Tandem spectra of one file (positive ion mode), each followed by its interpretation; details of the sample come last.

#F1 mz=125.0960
strong (>30%): 125.0967 [precursor] 107.0854 [C8H11+ loss of H2O] 83.0490 [C5H7O+ loss of C3H6]
medium (5-30%): 97.0647 [C6H9O+ loss of C2H4] 81.0698 [C6H9+ loss of C2H4O] 79.0542 [C6H7+ loss of C2H6O] 69.0335 [C4H5O+ loss of C4H8] 97.0284 80.0495 108.0442
Annotation: Composition C8H13O+; not identified further. Estimated probability 1.00. Retention time: 285 s.

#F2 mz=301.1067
strong (>30%): 301.1067 [precursor]
medium (5-30%): 241.0858 [C15H13O3+ loss of C2H4O2] 181.0645 [C13H9O+] 213.0908 [C14H13O2+ loss of C3H4O3] 226.0622 [C14H10O3+•] 195.0804 [C14H11O+] 119.0491 [C8H7O+] 223.0748 [C15H11O2+ loss of C2H6O3] 198.0674 [C13H10O2+•] 269.0801 [C16H13O4+ loss of CH4O]
Annotation: C17H17O5+; most likely C17H16O5 as [M+H]+. No structure assigned. Estimated probability 0.96. Retention time: 285 s.

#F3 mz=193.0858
strong (>30%): 161.0595 [C10H9O2+ loss of CH4O] 133.0647 [C9H9O+ loss of C2H4O2] 119.0491 [C8H7O+ loss of C3H6O2]
medium (5-30%): 105.0698 [C8H9+ loss of C3H4O3] 193.0858 [precursor] 135.1167 133.1011 175.1479 147.1167 107.0855 [C8H11+ loss of C3H2O3]
Annotation: Composition C11H13O3+; not identified further. Estimated probability 1.00. Retention time: 286 s.

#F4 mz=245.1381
strong (>30%): 125.0960 [C8H13O+] 245.1379 [precursor] 189.1120 [C9H17O4+ loss of C3H4O] 97.1011 [C7H13+]
medium (5-30%): 83.0854 [C6H11+] 107.0854 [C8H11+] 55.0545 [C4H7+] 57.0337 [C3H5O+] 171.1013 [C9H15O3+ loss of C3H6O2] 67.0543 [C5H7+]
Annotation: Level 3: related to the [M+H]+ ion of Diethyl 2-methyl-3-oxosuccinate, CCOC(=O)C(=O)C(C)C(=O)OCC, with +C3H6 (+42.0470 Da). Likely C12H20O5, observed as [M+H]+. Treat the relationship as a lead only. Retention time: 287 s.

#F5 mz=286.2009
strong (>30%): 286.2010 [precursor]
medium (5-30%): 113.0596 [C6H9O2+] 132.0654 [C5H10NO3+] 240.1591 [C13H22NO3+ loss of C2H6O] 109.1011 [C8H13+]
weak (<5%): 127.1117 [C8H15O+] 210.1488 [C12H20NO2+ loss of C3H8O2] 170.0811 [C8H12NO3+] 155.1426 [C10H19O+] 67.0543 [C5H7+]
Annotation: Composition C15H28NO4+; not identified further. Estimated probability 0.98. Retention time: 292 s.

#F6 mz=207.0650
strong (>30%): 207.0650 [precursor]
medium (5-30%): 179.0701 [C10H11O3+ loss of CO] 147.0439 [C9H7O2+ loss of C2H4O2] 164.0466 [C9H8O3+•] 119.0491 [C8H7O+ loss of C3H4O3] 151.0752 [C9H11O2+ loss of C2O2] 192.0416 [C10H8O4+•] 84.9596
weak (<5%): 91.0541 [C7H7+] 143.9967
Annotation: C11H11O4+; most likely C11H10O4 as [M+H]+. No structure assigned. Estimated probability 0.97. Retention time: 292 s.

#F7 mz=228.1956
strong (>30%): 95.0855 [C7H11+] 109.1012 [C8H13+] 175.1480 [C13H19+ loss of 2 H2O + NH3] 83.0855 [C6H11+] 81.0699 [C6H9+] 193.1586 [C13H21O+ loss of H2O + NH3] 97.1012 [C7H13+] 67.0543 [C5H7+]
medium (5-30%): 133.1011 [C10H13+ loss of C3H13NO2] 228.1960 [precursor]
Annotation: Composition C13H26NO2+; not identified further. Likely class: Fatty Acyls. Estimated probability 1.00. Retention time: 292 s.

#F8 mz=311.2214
strong (>30%): 293.2105 [C18H29O3+ loss of H2O]
medium (5-30%): 275.1999 [C18H27O2+ loss of 2 H2O] 125.0960 [C8H13O+] 163.1116 [C11H15O+] 99.0804 [C6H11O+] 71.0855 [C5H11+] 311.2203 [precursor] 109.1011 [C8H13+] 107.0854 [C8H11+] 95.0855 [C7H11+]
Annotation: Composition C18H31O4+; not identified further. Estimated probability 1.00. Retention time: 293 s.

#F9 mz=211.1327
strong (>30%): 149.0596 [C9H9O2+ loss of C3H10O] 193.1222 [C12H17O2+ loss of H2O] 81.0335 [C5H5O+] 105.0334 [C7H5O+] 211.1324 [precursor] 99.0440 [C5H7O2+] 175.1117 [C12H15O+ loss of 2 H2O] 133.1011 [C10H13+ loss of C2H6O3] 83.0854 [C6H11+] 95.0491 [C6H7O+]
Annotation: Composition C12H19O3+; not identified further. Estimated probability 1.00. Retention time: 294 s.

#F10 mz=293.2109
strong (>30%): 293.2109 [precursor] 151.1117 [C10H15O+] 95.0491 [C6H7O+]
medium (5-30%): 275.2003 [C18H27O2+ loss of H2O] 95.0855 [C7H11+] 99.0804 [C6H11O+] 71.0856 [C5H11+] 81.0699 [C6H9+] 107.0855 [C8H11+] 93.0698 [C7H9+]
Annotation: Composition C18H29O3+; not identified further. Estimated probability 1.00. Retention time: 294 s.

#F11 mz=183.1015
strong (>30%): 123.0439 [C7H7O2+ loss of C3H8O] 95.0491 [C6H7O+ loss of C4H8O2] 165.0909 [C10H13O2+ loss of H2O] 155.0701 [C8H11O3+ loss of C2H4] 125.0596 [C7H9O2+ loss of C3H6O] 123.0803 [C8H11O+ loss of C2H4O2]
medium (5-30%): 113.9636 137.0961 [C9H13O+ loss of CH2O2] 183.1016 [precursor] 95.0854 [C7H11+ loss of C3H4O3]
Annotation: Composition C10H15O3+; not identified further. Estimated probability 1.00. Retention time: 294 s.

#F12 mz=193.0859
strong (>30%): 161.0595 [C10H9O2+ loss of CH4O] 123.0439 [C7H7O2+ loss of C4H6O] 133.0647 [C9H9O+ loss of C2H4O2] 105.0698 [C8H9+ loss of C3H4O3]
medium (5-30%): 193.0858 [precursor] 133.1010 175.1480 135.1167 147.1166 119.0491 [C8H7O+ loss of C3H6O2]
Annotation: Composition C11H13O3+; not identified further. Estimated probability 1.00. Retention time: 297 s.

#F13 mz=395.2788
strong (>30%): 125.0960 [C8H13O+] 127.1116 [C8H15O+] 377.2689 [C23H37O4+ loss of H2O] 165.1273 [C11H17O+] 155.1065 [C9H15O2+] 359.2576 [C23H35O3+ loss of 2 H2O] 177.0544 [C10H9O3+]
medium (5-30%): 107.0854 [C8H11+] 221.1534 [C14H21O2+] 99.0804 [C6H11O+]
Annotation: Composition C23H39O5+; not identified further. Estimated probability 0.98. Retention time: 299 s.

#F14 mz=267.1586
strong (>30%): 267.1576 [precursor] 249.1483 [C15H21O3+ loss of H2O] 209.1169 [C12H17O3+ loss of C3H6O] 99.0440 [C5H7O2+] 231.1377 [C15H19O2+ loss of 2 H2O] 109.0648 [C7H9O+] 99.0803 [C6H11O+] 81.0699 [C6H9+] 107.0855 [C8H11+] 191.1064 [C12H15O2+ loss of C3H8O2]
Annotation: Composition C15H23O4+; not identified further. Estimated probability 1.00. Retention time: 299 s.

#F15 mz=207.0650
strong (>30%): 207.0649 [precursor]
medium (5-30%): 179.0701 [C10H11O3+ loss of CO] 147.0439 [C9H7O2+ loss of C2H4O2] 164.0465 [C9H8O3+•] 84.9596 119.0490 [C8H7O+ loss of C3H4O3] 151.0751 [C9H11O2+ loss of C2O2] 192.0415 [C10H8O4+•] 143.9966 136.0517 [C8H8O2+•]
Annotation: Composition C11H11O4+; not identified further. Estimated probability 1.00. Retention time: 302 s.

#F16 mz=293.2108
strong (>30%): 293.2106 [precursor] 275.2001 [C18H27O2+ loss of H2O] 151.1116 [C10H15O+] 127.1116 [C8H15O+] 149.0959 [C10H13O+] 107.0854 [C8H11+] 95.0854 [C7H11+] 123.0804 [C8H11O+] 99.0440 [C5H7O2+] 155.1066 [C9H15O2+]
Annotation: Composition C18H29O3+; not identified further. Estimated probability 1.00. Retention time: 304 s.

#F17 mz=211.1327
strong (>30%): 149.0595 [C9H9O2+ loss of C3H10O] 105.0334 [C7H5O+] 99.0439 [C5H7O2+]
medium (5-30%): 170.0961 193.1221 [C12H17O2+ loss of H2O] 153.0908 [C9H13O2+ loss of C3H6O] 133.1011 [C10H13+ loss of C2H6O3] 211.1313 [precursor] 95.0854 [C7H11+] 135.1166 [C10H15+ loss of C2H4O3]
Annotation: Composition C12H19O3+; not identified further. Estimated probability 1.00. Retention time: 304 s.

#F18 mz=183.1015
strong (>30%): 123.0439 [C7H7O2+ loss of C3H8O] 165.0909 [C10H13O2+ loss of H2O] 125.0596 [C7H9O2+ loss of C3H6O] 95.0491 [C6H7O+ loss of C4H8O2] 123.0803 [C8H11O+ loss of C2H4O2] 155.0701 [C8H11O3+ loss of C2H4] 137.0960 [C9H13O+ loss of CH2O2] 113.9636 95.0854 [C7H11+ loss of C3H4O3]
medium (5-30%): 183.1017 [precursor]
Annotation: Composition C10H15O3+; not identified further. Estimated probability 1.00. Retention time: 305 s.

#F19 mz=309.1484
strong (>30%): 162.0673 [C10H10O2+•] 133.0647 [C9H9O+] 137.0596 [C8H9O2+] 161.0595 [C10H9O2+] 107.0491 [C7H7O+] 291.1950 267.1012 [C17H15O3+ loss of C3H6] 235.0751 [C16H11O2+ loss of C4H10O] 147.0803 [C10H11O+]
medium (5-30%): 99.0440 [C5H7O2+]
Annotation: Composition C20H21O3+; not identified further. Estimated probability 0.98. Retention time: 307 s.

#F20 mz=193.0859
strong (>30%): 161.0596 [C10H9O2+ loss of CH4O] 133.0647 [C9H9O+ loss of C2H4O2] 105.0699 [C8H9+ loss of C3H4O3]
medium (5-30%): 193.0859 [precursor] 133.1011 135.1167 147.1167 175.1480 107.0854 [C8H11+ loss of C3H2O3] 93.0698 [C7H9+]
Annotation: Composition C11H13O3+; not identified further. Estimated probability 1.00. Retention time: 308 s.

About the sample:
Source given for the study: built environment
Mass spectrometer: Q Exactive
Extract: 50% ethanol
Method: C18 positive ESI Q Exactive Plus
Setting: teaching building
Surface location: couch_Rarmrest
Material: cloth surface swab
Dataset: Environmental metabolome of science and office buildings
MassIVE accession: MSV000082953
